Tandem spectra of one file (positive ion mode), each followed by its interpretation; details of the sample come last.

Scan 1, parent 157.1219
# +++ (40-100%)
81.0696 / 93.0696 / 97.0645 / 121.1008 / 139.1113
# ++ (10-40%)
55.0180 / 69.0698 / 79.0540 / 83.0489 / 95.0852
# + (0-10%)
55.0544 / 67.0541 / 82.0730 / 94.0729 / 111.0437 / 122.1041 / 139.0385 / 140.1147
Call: Ion C9H17O2+, likely [M+H]+ of C9H16O2; structure open. Eluted at 2.7 min.
Peak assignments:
- 139.1113 = C9H15O+ (loss of H2O)
- 97.0645 = C6H9O+ (loss of C3H8O)
- 95.0852 = C7H11+ (loss of C2H6O2)
- 93.0696 = C7H9+ (loss of C2H8O2)
- 83.0489 = C5H7O+ (loss of C4H10O)
- 81.0696 = C6H9+ (loss of C3H8O2)
- 79.0540 = C6H7+ (loss of C3H10O2)
- 69.0698 = C5H9+ (loss of C4H8O2)
- 67.0541 = C5H7+ (loss of C4H10O2)
- 55.0180 = C3H3O+
Structure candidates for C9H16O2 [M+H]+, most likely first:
- 6% Delta-nonalactone, CCCCC1CCCC(=O)O1
- 4% 4-(2-hydroxypropan-2-yl)cyclohexan-1-one, CC(C)(O)C1CCC(=O)CC1
- 90% other

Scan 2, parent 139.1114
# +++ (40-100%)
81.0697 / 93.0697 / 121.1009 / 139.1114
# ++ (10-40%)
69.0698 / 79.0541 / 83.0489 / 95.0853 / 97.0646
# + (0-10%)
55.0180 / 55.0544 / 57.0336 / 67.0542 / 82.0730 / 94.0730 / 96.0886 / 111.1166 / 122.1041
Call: The ion is C9H15O+. Eluted at 2.7 min.
Peak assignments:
- 139.1114 = C9H15O+ (precursor)
- 97.0646 = C6H9O+ (loss of C3H6)
- 95.0853 = C7H11+ (loss of C2H4O)
- 93.0697 = C7H9+ (loss of C2H6O)
- 83.0489 = C5H7O+ (loss of C4H8)
- 81.0697 = C6H9+ (loss of C3H6O)
- 79.0541 = C6H7+ (loss of C3H8O)
- 69.0698 = C5H9+ (loss of C4H6O)
- 67.0542 = C5H7+ (loss of C4H8O)
- 57.0336 = C3H5O+ (loss of C6H10)
- 55.0544 = C4H7+ (loss of C5H8O)
- 55.0180 = C3H3O+ (loss of C6H12)

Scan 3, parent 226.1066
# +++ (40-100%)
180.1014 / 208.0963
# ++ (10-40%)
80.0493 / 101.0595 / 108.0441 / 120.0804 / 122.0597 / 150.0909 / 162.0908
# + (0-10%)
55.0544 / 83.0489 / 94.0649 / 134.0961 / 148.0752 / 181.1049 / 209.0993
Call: Ion C11H16NO4+, likely [M+H]+ of C11H15NO4; structure open. Eluted at 2.7 min.
Peak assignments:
- 208.0963 = C11H14NO3+ (loss of H2O)
- 180.1014 = C10H14NO2+ (loss of CH2O2)
- 162.0908 = C10H12NO+ (loss of CH2O2 + H2O)
- 150.0909 = C9H12NO+ (loss of C2H4O3)
- 148.0752 = C9H10NO+ (loss of C2H6O3)
- 122.0597 = C7H8NO+
- 120.0804 = C8H10N+
- 108.0441 = C6H6NO+
- 101.0595 = C5H9O2+
- 83.0489 = C5H7O+
- 80.0493 = C5H6N+
- 55.0544 = C4H7+
Structure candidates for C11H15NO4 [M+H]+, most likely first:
- 11% 5-[2-formyl-5-(hydroxymethyl)pyrrol-1-yl]pentanoic acid, O=Cc1ccc(CO)n1CCCCC(=O)O (in silico)
- 89% other

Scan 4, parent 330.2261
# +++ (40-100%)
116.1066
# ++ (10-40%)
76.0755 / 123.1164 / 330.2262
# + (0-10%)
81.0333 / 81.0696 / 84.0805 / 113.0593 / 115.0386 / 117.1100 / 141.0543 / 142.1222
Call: Ion C17H32NO5+, likely [M+H]+ of C17H31NO5; structure open. Class: Fatty Acyls. Eluted at 2.8 min.
Peak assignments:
- 330.2262 = C17H32NO5+ (precursor)
- 142.1222 = C8H16NO+
- 123.1164 = C9H15+
- 116.1066 = C6H14NO+
- 115.0386 = C5H7O3+
- 84.0805 = C5H10N+
- 81.0696 = C6H9+
- 76.0755 = C3H10NO+
Structure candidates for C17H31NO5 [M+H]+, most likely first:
- 9% COCCN1C(C)(C)CC(OC(=O)CCCC(=O)O)CC1(C)C (in silico)
- 6% COCCN1C(C)(C)CC(OC(=O)CCC(=O)OC)CC1(C)C (in silico)
- 85% other

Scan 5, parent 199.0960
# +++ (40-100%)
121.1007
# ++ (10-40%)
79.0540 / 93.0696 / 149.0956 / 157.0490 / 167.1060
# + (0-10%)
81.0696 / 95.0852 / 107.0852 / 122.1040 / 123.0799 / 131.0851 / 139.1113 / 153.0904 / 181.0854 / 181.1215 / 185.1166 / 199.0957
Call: The ion is C10H15O4+. Eluted at 2.8 min.
Peak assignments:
- 199.0957 = C10H15O4+ (precursor)
- 181.0854 = C10H13O3+ (loss of H2O)
- 157.0490 = C7H9O4+ (loss of C3H6)
- 153.0904 = C9H13O2+ (loss of CH2O2)
- 107.0852 = C8H11+ (loss of C2H4O4)
- 93.0696 = C7H9+
- 79.0540 = C6H7+

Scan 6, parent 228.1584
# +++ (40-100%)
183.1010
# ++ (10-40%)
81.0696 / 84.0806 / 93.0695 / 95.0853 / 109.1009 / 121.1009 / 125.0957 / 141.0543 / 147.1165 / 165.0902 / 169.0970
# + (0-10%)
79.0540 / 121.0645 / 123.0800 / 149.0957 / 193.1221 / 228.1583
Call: The ion is C12H22NO3+. Eluted at 2.8 min.
Peak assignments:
- 228.1583 = C12H22NO3+ (precursor)
- 193.1221 = C12H17O2+ (loss of H2O + NH3)
- 183.1010 = C10H15O3+ (loss of C2H7N)
- 165.0902 = C10H13O2+ (loss of C2H9NO)
- 149.0957 = C10H13O+ (loss of C2H9NO2)
- 147.1165 = C11H15+ (loss of CH7NO3)
- 141.0543 = C7H9O3+ (loss of C5H13N)
- 125.0957 = C8H13O+
- 123.0800 = C8H11O+
- 121.0645 = C8H9O+
- 109.1009 = C8H13+
- 95.0853 = C7H11+
- 93.0695 = C7H9+
- 81.0696 = C6H9+
- 79.0540 = C6H7+

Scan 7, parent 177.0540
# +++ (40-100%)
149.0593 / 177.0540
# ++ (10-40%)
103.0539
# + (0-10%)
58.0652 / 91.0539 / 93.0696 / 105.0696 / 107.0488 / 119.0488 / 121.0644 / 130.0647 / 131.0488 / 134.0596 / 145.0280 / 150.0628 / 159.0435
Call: The ion is C10H9O3+. Eluted at 2.8 min.
Peak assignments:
- 177.0540 = C10H9O3+ (precursor)
- 159.0435 = C10H7O2+ (loss of H2O)
- 149.0593 = C9H9O2+ (loss of CO)
- 131.0488 = C9H7O+ (loss of CH2O2)
- 121.0644 = C8H9O+ (loss of C2O2)
- 119.0488 = C8H7O+ (loss of C2H2O2)
- 103.0539 = C8H7+ (loss of C2H2O3)

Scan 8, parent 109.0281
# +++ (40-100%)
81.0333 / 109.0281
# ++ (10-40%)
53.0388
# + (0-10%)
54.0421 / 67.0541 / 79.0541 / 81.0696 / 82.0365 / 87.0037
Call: The ion is C6H5O2+. Eluted at 2.8 min.
Peak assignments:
- 109.0281 = C6H5O2+ (precursor)
- 81.0333 = C5H5O+ (loss of CO)
- 53.0388 = C4H5+ (loss of C2O2)
Structure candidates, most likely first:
- 27% 1,4-benzoquinone, O=C1C=CC(=O)C=C1 as [M+H]+
- 10% 5-Hydroxymethyl-2-furancarboxaldehyde, O=Cc1ccc(CO)o1 as [M+H-H2O]+
- 6% 1,2-Benzoquinone, O=C1C=CC=CC1=O as [M+H]+
- 57% other

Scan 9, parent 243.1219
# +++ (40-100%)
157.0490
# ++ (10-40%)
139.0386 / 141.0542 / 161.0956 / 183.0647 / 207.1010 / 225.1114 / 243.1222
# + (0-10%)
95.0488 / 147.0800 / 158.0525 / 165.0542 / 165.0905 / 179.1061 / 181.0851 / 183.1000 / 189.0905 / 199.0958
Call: Ion C12H19O5+, likely [M+H]+ of C12H18O5; structure open. Eluted at 2.8 min.
Peak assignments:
- 243.1222 = C12H19O5+ (precursor)
- 225.1114 = C12H17O4+ (loss of H2O)
- 207.1010 = C12H15O3+ (loss of 2 H2O)
- 189.0905 = C12H13O2+ (loss of 3 H2O)
- 183.0647 = C9H11O4+ (loss of C3H8O)
- 181.0851 = C10H13O3+ (loss of C2H6O2)
- 179.1061 = C11H15O2+ (loss of CH2O2 + H2O)
- 165.0905 = C10H13O2+ (loss of C2H6O3)
- 161.0956 = C11H13O+ (loss of CH6O4)
- 157.0490 = C7H9O4+ (loss of C5H10O)
- 147.0800 = C10H11O+ (loss of C2H8O4)
- 141.0542 = C7H9O3+
- 139.0386 = C7H7O3+
- 95.0488 = C6H7O+

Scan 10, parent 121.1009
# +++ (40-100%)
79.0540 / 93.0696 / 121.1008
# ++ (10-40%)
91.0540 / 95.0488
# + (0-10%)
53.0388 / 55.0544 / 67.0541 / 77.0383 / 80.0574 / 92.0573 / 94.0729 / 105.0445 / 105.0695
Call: The ion is C9H13+. Eluted at 2.8 min.
Peak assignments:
- 105.0695 = C8H9+ (loss of CH4)
- 93.0696 = C7H9+ (loss of C2H4)
- 91.0540 = C7H7+ (loss of C2H6)
- 79.0540 = C6H7+ (loss of C3H6)
- 67.0541 = C5H7+ (loss of C4H6)
- 55.0544 = C4H7+ (loss of C5H6)
- 53.0388 = C4H5+ (loss of C5H8)

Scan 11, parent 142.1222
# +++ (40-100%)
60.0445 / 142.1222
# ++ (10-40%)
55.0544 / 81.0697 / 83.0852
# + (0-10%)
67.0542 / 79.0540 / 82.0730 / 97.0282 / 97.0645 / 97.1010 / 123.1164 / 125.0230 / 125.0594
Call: Ion C8H16NO+, likely [M+H]+ of C8H15NO; structure open. Eluted at 2.9 min.
Peak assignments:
- 142.1222 = C8H16NO+ (precursor)
- 97.0645 = C6H9O+ (loss of C2H7N)
- 83.0852 = C6H11+ (loss of C2H5NO)
- 81.0697 = C6H9+ (loss of C2H7NO)
- 67.0542 = C5H7+ (loss of C3H9NO)
- 60.0445 = C2H6NO+ (loss of C6H10)
- 55.0544 = C4H7+ (loss of C4H9NO)
Structure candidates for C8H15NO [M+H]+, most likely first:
- 47% N-Cyclohexylacetamide, CC(=O)NC1CCCCC1
- 53% other

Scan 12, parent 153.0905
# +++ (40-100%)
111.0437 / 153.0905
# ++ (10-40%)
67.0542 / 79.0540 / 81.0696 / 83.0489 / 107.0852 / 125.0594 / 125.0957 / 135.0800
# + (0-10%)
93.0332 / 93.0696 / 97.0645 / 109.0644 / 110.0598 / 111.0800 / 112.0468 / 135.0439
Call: The ion is C9H13O2+. Possibly formed in the source. Eluted at 2.9 min.
Peak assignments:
- 153.0905 = C9H13O2+ (precursor)
- 135.0800 = C9H11O+ (loss of H2O)
- 125.0957 = C8H13O+ (loss of CO)
- 125.0594 = C7H9O2+ (loss of C2H4)
- 111.0800 = C7H11O+ (loss of C2H2O)
- 111.0437 = C6H7O2+ (loss of C3H6)
- 109.0644 = C7H9O+ (loss of C2H4O)
- 107.0852 = C8H11+ (loss of CH2O2)
- 97.0645 = C6H9O+ (loss of C3H4O)
- 93.0696 = C7H9+ (loss of C2H4O2)
- 93.0332 = C6H5O+ (loss of C3H8O)
- 83.0489 = C5H7O+ (loss of C4H6O)
- 81.0696 = C6H9+ (loss of C3H4O2)
- 79.0540 = C6H7+ (loss of C3H6O2)
- 67.0542 = C5H7+ (loss of C4H6O2)

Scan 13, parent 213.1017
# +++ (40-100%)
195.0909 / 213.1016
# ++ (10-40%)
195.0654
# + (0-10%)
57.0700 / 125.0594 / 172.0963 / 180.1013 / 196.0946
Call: Ion C13H13N2O+, likely [M+H]+ of C13H12N2O; structure open. Eluted at 2.9 min.
Peak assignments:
- 213.1016 = C13H13N2O+ (precursor)
- 195.0909 = C13H11N2+ (loss of H2O)
Structure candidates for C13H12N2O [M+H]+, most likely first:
- 16% Cordysinin C, CC(O)c1nccc2c1[nH]c1ccccc12
- 10% 2-(9H-beta-Carbolin-1-yl)ethanol, OCCc1nccc2c1[nH]c1ccccc12
- 74% other

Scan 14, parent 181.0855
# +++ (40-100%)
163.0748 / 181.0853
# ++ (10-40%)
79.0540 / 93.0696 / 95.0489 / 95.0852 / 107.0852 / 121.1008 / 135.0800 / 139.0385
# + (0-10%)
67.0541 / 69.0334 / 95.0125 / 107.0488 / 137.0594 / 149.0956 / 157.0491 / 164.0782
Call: The ion is C10H13O3+. Eluted at 2.9 min.
Peak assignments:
- 181.0853 = C10H13O3+ (precursor)
- 163.0748 = C10H11O2+ (loss of H2O)
- 139.0385 = C7H7O3+ (loss of C3H6)
- 137.0594 = C8H9O2+ (loss of C2H4O)
- 135.0800 = C9H11O+ (loss of CH2O2)
- 107.0852 = C8H11+ (loss of C2H2O3)
- 107.0488 = C7H7O+ (loss of C3H6O2)
- 95.0852 = C7H11+ (loss of C3H2O3)
- 95.0489 = C6H7O+ (loss of C4H6O2)
- 95.0125 = C5H3O2+ (loss of C5H10O)
- 93.0696 = C7H9+ (loss of C3H4O3)
- 79.0540 = C6H7+
- 69.0334 = C4H5O+
- 67.0541 = C5H7+

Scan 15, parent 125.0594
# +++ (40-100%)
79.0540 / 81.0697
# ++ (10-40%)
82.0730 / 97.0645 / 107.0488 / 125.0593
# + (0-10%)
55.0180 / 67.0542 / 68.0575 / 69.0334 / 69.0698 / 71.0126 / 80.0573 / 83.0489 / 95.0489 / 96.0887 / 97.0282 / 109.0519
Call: The ion is C7H9O2+. Eluted at 2.9 min.
Peak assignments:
- 125.0593 = C7H9O2+ (precursor)
- 107.0488 = C7H7O+ (loss of H2O)
- 97.0645 = C6H9O+ (loss of CO)
- 97.0282 = C5H5O2+ (loss of C2H4)
- 95.0489 = C6H7O+ (loss of CH2O)
- 83.0489 = C5H7O+ (loss of C2H2O)
- 81.0697 = C6H9+ (loss of CO2)
- 79.0540 = C6H7+ (loss of CH2O2)
- 71.0126 = C3H3O2+ (loss of C4H6)
- 69.0698 = C5H9+ (loss of C2O2)
- 69.0334 = C4H5O+ (loss of C3H4O)
- 67.0542 = C5H7+ (loss of C2H2O2)
- 55.0180 = C3H3O+ (loss of C4H6O)

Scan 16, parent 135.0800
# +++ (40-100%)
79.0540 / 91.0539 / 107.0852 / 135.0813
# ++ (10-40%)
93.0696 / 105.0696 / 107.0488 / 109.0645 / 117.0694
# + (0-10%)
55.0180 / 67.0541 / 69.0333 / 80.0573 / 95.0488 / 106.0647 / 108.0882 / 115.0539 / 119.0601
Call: The ion is C9H11O+. Eluted at 2.9 min.
Peak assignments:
- 135.0813 = C9H11O+ (precursor)
- 117.0694 = C9H9+ (loss of H2O)
- 109.0645 = C7H9O+ (loss of C2H2)
- 107.0852 = C8H11+ (loss of CO)
- 107.0488 = C7H7O+ (loss of C2H4)
- 105.0696 = C8H9+ (loss of CH2O)
- 95.0488 = C6H7O+ (loss of C3H4)
- 93.0696 = C7H9+ (loss of C2H2O)
- 91.0539 = C7H7+ (loss of C2H4O)
- 79.0540 = C6H7+ (loss of C3H4O)
- 69.0333 = C4H5O+ (loss of C5H6)
- 55.0180 = C3H3O+ (loss of C6H8)

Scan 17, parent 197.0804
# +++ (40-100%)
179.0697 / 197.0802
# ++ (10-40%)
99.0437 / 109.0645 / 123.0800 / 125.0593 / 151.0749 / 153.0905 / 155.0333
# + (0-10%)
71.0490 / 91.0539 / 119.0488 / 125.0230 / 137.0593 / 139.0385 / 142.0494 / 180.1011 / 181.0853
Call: Ion C10H13O4+, likely [M+H]+ of C10H12O4; structure open. Eluted at 3.0 min.
Peak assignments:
- 197.0802 = C10H13O4+ (precursor)
- 179.0697 = C10H11O3+ (loss of H2O)
- 155.0333 = C7H7O4+ (loss of C3H6)
- 153.0905 = C9H13O2+ (loss of CO2)
- 151.0749 = C9H11O2+ (loss of CH2O2)
- 139.0385 = C7H7O3+ (loss of C3H6O)
- 137.0593 = C8H9O2+ (loss of C2H4O2)
- 125.0593 = C7H9O2+ (loss of C3H4O2)
- 125.0230 = C6H5O3+ (loss of C4H8O)
- 123.0800 = C8H11O+ (loss of C2H2O3)
- 119.0488 = C8H7O+ (loss of C2H6O3)
- 109.0645 = C7H9O+ (loss of C3H4O3)
- 99.0437 = C5H7O2+ (loss of C5H6O2)
- 91.0539 = C7H7+
- 71.0490 = C4H7O+
Structure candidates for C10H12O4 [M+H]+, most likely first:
- 13% CCCC(=O)c1cc(OC)cc(=O)o1 (in silico)
- 9% 6-[(E)-3-hydroxyprop-1-enyl]-4-methoxy-5-methylpyran-2-one, COc1cc(=O)oc(C=CCO)c1C
- 5% Hydroxypestalopyrone, COc1cc(C(C)=CCO)oc(=O)c1
- 73% other

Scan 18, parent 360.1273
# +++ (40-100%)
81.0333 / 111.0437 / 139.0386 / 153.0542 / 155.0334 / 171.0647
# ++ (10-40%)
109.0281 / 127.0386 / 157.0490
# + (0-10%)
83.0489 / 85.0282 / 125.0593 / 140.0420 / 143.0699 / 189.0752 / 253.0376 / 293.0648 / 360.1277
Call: Ion C15H22NO9+, likely [M+NH4]+ of C15H18O9; structure open. Eluted at 3.0 min.
Peak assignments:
- 360.1277 = C15H22NO9+ (precursor)
- 189.0752 = C8H13O5+
- 171.0647 = C8H11O4+
- 157.0490 = C7H9O4+
- 155.0334 = C7H7O4+
- 153.0542 = C8H9O3+
- 143.0699 = C7H11O3+
- 139.0386 = C7H7O3+
- 127.0386 = C6H7O3+
- 125.0593 = C7H9O2+
- 111.0437 = C6H7O2+
- 109.0281 = C6H5O2+
- 85.0282 = C4H5O2+
- 83.0489 = C5H7O+
- 81.0333 = C5H5O+

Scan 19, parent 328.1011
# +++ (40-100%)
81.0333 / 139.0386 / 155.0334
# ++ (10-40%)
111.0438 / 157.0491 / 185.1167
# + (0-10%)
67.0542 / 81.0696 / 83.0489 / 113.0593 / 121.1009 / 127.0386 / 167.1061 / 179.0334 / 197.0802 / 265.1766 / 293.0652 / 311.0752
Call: Ion C14H18NO8+, likely [M+NH4]+ of C14H14O8; structure open. Eluted at 3.1 min.
Peak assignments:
- 311.0752 = C14H15O8+ (loss of NH3)
- 293.0652 = C14H13O7+ (loss of H2O + NH3)
- 197.0802 = C10H13O4+
- 179.0334 = C9H7O4+
- 167.1061 = C10H15O2+
- 157.0491 = C7H9O4+
- 155.0334 = C7H7O4+
- 139.0386 = C7H7O3+
- 127.0386 = C6H7O3+
- 113.0593 = C6H9O2+
- 111.0438 = C6H7O2+
- 83.0489 = C5H7O+
- 81.0696 = C6H9+
- 81.0333 = C5H5O+
- 67.0542 = C5H7+

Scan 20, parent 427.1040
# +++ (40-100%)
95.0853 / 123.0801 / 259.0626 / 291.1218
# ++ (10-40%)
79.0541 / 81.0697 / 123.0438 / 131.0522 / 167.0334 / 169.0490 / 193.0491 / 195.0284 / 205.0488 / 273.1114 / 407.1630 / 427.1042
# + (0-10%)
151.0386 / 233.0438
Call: Ion C19H23O9S+, likely [M+H]+ of C19H22O9S; structure open. Eluted at 3.1 min.
Peak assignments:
- 427.1042 = C19H23O9S+ (precursor)
- 291.1218 = C16H19O5+
- 273.1114 = C16H17O4+
- 259.0626 = C11H15O5S+
- 233.0438 = C12H9O5+
- 205.0488 = C11H9O4+
- 195.0284 = C9H7O5+
- 193.0491 = C10H9O4+
- 169.0490 = C8H9O4+
- 167.0334 = C8H7O4+
- 151.0386 = C8H7O3+
- 131.0522 = C6H11OS+
- 123.0801 = C8H11O+
- 123.0438 = C7H7O2+
- 95.0853 = C7H11+
- 81.0697 = C6H9+
- 79.0541 = C6H7+
Structure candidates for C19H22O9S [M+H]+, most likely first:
- 7% CC1CCCC(S(=O)CC(=O)C(=O)O)CC(=O)c2c(O)cc(O)cc2CC(=O)O1 (in silico)
- 5% Cyclosulfoxicurvularin, CC1CCCC2C(C(=O)c3c(O)cc(O)cc3CC(=O)O1)C(O)(C(=O)O)C[S+]2[O-]
- 88% other

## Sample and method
Source: Alternaria
Acquired on: Q Exactive
Preparation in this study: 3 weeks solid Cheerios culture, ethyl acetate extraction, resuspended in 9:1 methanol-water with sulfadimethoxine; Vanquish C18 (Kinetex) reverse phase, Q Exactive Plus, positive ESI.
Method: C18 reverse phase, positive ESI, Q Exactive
Material: fungal culture extract
Time: 3 weeks
Extract: ethyl acetate
Data set: Chemical and Genetic Fungal Diversity
Keywords: LCMS, ALTERNARIA
